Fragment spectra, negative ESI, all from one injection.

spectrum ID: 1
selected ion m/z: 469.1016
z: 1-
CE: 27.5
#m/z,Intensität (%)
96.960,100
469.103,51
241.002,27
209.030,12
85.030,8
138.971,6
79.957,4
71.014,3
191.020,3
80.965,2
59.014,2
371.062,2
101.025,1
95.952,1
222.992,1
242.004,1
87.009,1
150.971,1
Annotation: Assigned ions: 241.002 C6H9O8S-, 209.030 C6H9O8-, 96.960 HO4S-, 85.030 C4H5O2-. Composition C17H25O13S-; not identified further. Confidence 0.97.

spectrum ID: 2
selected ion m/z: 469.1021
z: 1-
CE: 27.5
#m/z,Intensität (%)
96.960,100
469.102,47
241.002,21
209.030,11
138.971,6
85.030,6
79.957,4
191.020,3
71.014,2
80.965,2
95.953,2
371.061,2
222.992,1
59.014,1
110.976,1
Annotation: C17H25O13S-; most likely C17H26O13S as [M-H]-. No structure assigned. Confidence 0.93.

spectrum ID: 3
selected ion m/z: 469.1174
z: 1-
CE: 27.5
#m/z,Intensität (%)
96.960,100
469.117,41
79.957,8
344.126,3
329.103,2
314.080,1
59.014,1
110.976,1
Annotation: C21H25O10S-; most likely C21H26O10S as [M-H]-. No structure assigned. Confidence 0.97.

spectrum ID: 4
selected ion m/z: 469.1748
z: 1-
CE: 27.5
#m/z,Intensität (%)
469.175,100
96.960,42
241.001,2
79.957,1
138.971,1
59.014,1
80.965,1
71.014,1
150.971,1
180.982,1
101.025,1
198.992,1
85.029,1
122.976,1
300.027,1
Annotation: C19H33O11S-; most likely C19H34O11S as [M-H]-. No structure assigned. Confidence 0.93.
Possible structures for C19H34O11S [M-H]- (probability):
CC(C=CC1C(C)C(O)C(O)CC1(C)C)OC1OC(CO)C(OS(=O)(=O)O)C(O)C1O: 0.10
something else: 0.90

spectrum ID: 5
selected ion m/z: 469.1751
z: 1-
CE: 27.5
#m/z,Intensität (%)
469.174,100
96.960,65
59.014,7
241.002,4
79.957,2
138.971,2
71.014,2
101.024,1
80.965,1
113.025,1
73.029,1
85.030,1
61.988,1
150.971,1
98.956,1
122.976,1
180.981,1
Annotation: C19H33O11S-; most likely C19H34O11S as [M-H]-. No structure assigned. Confidence 0.92.
Possible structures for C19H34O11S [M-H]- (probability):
CC(C=CC1C(C)C(O)C(O)CC1(C)C)OC1OC(CO)C(OS(=O)(=O)O)C(O)C1O: 0.10
something else: 0.90

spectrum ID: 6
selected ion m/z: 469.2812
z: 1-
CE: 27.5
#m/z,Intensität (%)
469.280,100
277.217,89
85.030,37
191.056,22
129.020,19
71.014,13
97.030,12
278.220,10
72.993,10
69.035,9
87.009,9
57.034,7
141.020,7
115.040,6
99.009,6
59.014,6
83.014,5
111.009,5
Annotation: Composition C25H41O8-; not identified further. Class: Fatty Acyls. Confidence 0.99.

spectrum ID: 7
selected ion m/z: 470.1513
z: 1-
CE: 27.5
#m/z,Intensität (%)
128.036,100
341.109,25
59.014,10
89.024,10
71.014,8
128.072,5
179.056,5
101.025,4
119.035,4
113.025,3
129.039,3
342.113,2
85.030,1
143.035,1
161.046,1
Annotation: Best ion formula, uncertain: C17H28NO14-. Confidence 0.81.

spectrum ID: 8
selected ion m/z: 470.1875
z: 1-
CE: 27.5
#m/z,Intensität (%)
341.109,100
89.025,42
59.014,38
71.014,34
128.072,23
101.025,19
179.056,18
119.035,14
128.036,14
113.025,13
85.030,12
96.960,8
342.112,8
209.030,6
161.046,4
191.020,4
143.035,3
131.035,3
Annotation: Composition C18H32NO13-; not identified further. Confidence 0.97.

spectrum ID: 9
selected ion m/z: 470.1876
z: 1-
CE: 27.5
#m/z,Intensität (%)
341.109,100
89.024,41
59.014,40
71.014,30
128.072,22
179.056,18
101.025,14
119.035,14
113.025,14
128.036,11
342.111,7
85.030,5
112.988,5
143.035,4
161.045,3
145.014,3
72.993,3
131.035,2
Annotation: Fragment formulas: 341.109 C12H21O11-, 89.024 C3H5O3-. Composition C18H32NO13-; not identified further. Confidence 0.97.

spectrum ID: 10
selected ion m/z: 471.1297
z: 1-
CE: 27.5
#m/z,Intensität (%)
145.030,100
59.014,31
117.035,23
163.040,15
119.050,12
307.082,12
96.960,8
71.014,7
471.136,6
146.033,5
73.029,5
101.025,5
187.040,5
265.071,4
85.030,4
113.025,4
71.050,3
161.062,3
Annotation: Assigned ions: 163.040 C9H7O3-, 145.030 C9H5O2-, 117.035 C8H5O-. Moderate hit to [(4E)-7-acetyloxy-6-hydroxy-2-methyl-10-oxo-2,3,6,7,8,9-hexahydrooxecin-3-yl] (E)-but-2-enoate, O=C(C=Cc1ccc(O)cc1)OCC1OC(OC(=O)C=Cc2ccc(O)cc2)C(O)C(O)C1O; C24H24O10 as [M-H]-. The formula is firmer than the structure. (Cinnamic acids and derivatives). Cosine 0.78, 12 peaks.

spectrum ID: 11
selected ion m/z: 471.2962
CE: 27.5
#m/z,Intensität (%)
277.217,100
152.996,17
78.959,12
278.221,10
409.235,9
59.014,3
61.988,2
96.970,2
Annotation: No annotation.

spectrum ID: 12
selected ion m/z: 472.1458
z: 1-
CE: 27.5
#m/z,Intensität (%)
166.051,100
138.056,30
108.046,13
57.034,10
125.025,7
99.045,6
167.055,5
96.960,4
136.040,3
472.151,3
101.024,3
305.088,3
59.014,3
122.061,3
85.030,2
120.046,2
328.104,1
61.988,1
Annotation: Best formula C20H27NO12 as [M-H]-; not identified further.

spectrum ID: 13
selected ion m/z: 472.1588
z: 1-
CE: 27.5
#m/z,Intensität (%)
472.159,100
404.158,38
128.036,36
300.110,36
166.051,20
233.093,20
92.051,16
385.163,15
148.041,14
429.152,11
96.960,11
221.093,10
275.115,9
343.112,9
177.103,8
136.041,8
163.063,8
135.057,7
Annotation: C20H22N7O7-; most likely C20H23N7O7 as [M-H]-. No structure assigned. Class: Carboxylic acids and derivatives. Confidence 0.96.
Possible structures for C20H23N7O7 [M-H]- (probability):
N=c1nc(O)c2c([nH]1)N=CC(CNc1ccc(C(=O)NC(CCC(=O)O)C(=O)O)cc1)N2CO: 0.14
CN1C(=O)c2nc(N)nc(=O)n2CC1CNc1ccc(C(=O)NC(CCC(=O)O)C(=O)O)cc1: 0.07
Nc1nc(O)c2c(n1)NC(CNc1ccc(C(=O)NC(CCC(=O)O)C(=O)O)cc1)CN2C=O: 0.04
something else: 0.75

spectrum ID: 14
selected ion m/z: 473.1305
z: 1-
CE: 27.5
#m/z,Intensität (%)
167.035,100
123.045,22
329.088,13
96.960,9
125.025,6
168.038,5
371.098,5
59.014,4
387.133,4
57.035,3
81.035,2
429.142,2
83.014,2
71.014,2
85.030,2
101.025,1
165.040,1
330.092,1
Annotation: C20H25O13-; most likely C20H26O13 as [M-H]-. No structure assigned. Class: Tannins. Confidence 0.97.

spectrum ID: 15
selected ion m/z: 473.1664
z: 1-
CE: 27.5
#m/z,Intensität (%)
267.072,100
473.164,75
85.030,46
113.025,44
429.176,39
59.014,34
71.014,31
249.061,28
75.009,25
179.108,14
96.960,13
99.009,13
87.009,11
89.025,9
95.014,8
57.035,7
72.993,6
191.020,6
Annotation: Composition C21H29O12-; not identified further. Confidence 1.00.

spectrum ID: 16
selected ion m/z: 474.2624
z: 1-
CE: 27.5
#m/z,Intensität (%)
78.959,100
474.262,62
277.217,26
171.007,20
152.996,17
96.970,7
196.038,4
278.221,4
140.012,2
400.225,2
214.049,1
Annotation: Lipid: LPE 18:3 (C23H42NO7P, [M-H]-).

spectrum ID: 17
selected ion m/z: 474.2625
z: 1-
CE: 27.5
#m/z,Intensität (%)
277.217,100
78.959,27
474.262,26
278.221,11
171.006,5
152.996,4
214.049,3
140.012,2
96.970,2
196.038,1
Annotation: Lipid: LPE 18:3 (C23H42NO7P, [M-H]-).

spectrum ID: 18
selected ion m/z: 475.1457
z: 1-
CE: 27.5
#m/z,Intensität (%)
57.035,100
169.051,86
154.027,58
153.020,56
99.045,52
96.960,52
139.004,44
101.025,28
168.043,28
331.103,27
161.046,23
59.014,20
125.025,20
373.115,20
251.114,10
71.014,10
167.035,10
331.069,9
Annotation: C20H27O13-; most likely C20H28O13 as [M-H]-. No structure assigned. Confidence 0.98.

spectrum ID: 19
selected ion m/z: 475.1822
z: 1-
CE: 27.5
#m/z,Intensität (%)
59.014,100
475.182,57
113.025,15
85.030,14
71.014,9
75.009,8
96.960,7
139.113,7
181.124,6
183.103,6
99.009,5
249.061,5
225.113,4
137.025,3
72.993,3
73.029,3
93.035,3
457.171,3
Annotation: C21H31O12-; most likely C21H32O12 as [M-H]-. No structure assigned. Confidence 0.98.

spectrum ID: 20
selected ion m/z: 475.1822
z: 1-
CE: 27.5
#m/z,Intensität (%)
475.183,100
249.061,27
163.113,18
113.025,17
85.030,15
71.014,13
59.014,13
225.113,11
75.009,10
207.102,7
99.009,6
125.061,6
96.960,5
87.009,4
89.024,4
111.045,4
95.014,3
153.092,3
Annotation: Composition C21H31O12-; not identified further. Confidence 0.95.

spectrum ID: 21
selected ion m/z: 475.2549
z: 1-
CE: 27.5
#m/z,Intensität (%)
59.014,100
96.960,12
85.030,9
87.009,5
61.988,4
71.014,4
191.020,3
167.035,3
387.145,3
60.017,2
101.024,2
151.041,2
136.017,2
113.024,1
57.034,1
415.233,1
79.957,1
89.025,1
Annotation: Fragment formulas: 87.009 C3H3O3-, 85.030 C4H5O2-, 59.014 C2H3O2-. Composition C23H39O10-; not identified further. Confidence 0.99.

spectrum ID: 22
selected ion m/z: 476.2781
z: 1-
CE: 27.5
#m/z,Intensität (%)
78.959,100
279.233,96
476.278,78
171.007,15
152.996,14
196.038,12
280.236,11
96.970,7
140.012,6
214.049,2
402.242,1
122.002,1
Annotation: Peaks explained: 279.233 C18H31O2-, 171.007 C3H8O6P-, 152.996 C3H6O5P-, 78.959 O3P-. Fragments are those of a lysophosphatidylethanolamine. Mass fits LPE 18:2, C23H44NO7P, as [M-H]-.

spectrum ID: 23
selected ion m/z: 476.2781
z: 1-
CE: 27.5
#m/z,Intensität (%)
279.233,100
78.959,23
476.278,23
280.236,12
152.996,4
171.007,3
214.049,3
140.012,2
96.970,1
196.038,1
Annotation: Main product ions: 279.233 C18H31O2-, 78.959 O3P-. [M-H]- of LPE 18:2, C23H44NO7P (rule-based lipid annotation).

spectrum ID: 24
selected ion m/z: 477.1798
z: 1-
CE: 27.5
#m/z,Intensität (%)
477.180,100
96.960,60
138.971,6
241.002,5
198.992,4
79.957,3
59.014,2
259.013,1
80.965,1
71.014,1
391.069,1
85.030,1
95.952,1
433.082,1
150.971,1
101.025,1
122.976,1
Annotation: C21H33O10S-; most likely C21H34O10S as [M-H]-. No structure assigned. Class: Prenol lipids. Confidence 0.95.

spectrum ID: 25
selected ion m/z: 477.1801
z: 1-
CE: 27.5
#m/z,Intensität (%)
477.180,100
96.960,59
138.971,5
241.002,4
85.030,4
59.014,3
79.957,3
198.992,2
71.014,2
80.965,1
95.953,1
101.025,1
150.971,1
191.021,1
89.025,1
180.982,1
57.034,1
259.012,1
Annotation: C21H33O10S-; most likely C21H34O10S as [M-H]-. No structure assigned. Confidence 0.95.

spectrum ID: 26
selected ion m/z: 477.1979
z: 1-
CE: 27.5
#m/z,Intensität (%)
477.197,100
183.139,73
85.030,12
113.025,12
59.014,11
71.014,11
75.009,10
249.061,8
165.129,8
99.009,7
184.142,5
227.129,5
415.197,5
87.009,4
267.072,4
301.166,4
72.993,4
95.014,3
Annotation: C21H33O12-; most likely C21H34O12 as [M-H]-. No structure assigned. Confidence 0.99.

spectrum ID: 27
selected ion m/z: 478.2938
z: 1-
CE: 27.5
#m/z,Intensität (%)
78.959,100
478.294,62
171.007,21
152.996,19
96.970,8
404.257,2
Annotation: C23H45NO7P-; most likely C23H46NO7P as [M-H]-. No structure assigned. Confidence 0.99.
Possible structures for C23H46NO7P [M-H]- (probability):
GP-NAE 18:1, CCCCCCCCC=CCCCCCCCC(=O)NCCOP(=O)(O)OCC(O)CO: 0.49
CCCCCCCCC=CCCCCCCCC(=O)C(CN)OP(=O)(O)OCC(O)CO: 0.08
something else: 0.43

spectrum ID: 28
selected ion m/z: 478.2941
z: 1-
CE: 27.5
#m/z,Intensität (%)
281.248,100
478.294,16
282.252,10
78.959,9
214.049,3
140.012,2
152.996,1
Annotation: LPE 18:1, C23H46NO7P, [M-H]-; lysophosphatidylethanolamine by its class-specific fragments.

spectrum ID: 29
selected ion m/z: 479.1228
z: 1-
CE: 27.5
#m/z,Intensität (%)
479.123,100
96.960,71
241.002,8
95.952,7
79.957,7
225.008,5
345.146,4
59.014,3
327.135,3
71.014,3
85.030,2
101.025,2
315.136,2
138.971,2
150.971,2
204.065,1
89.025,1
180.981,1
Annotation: C19H27O12S-; most likely C19H28O12S as [M-H]-. No structure assigned. Confidence 0.90.

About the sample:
Source given for the study: Pithecellobium dulce
Acquired on: Q Exactive
Project: Reference metabolome of Pithecellobium dulce, several tissues, redundant spectra removed
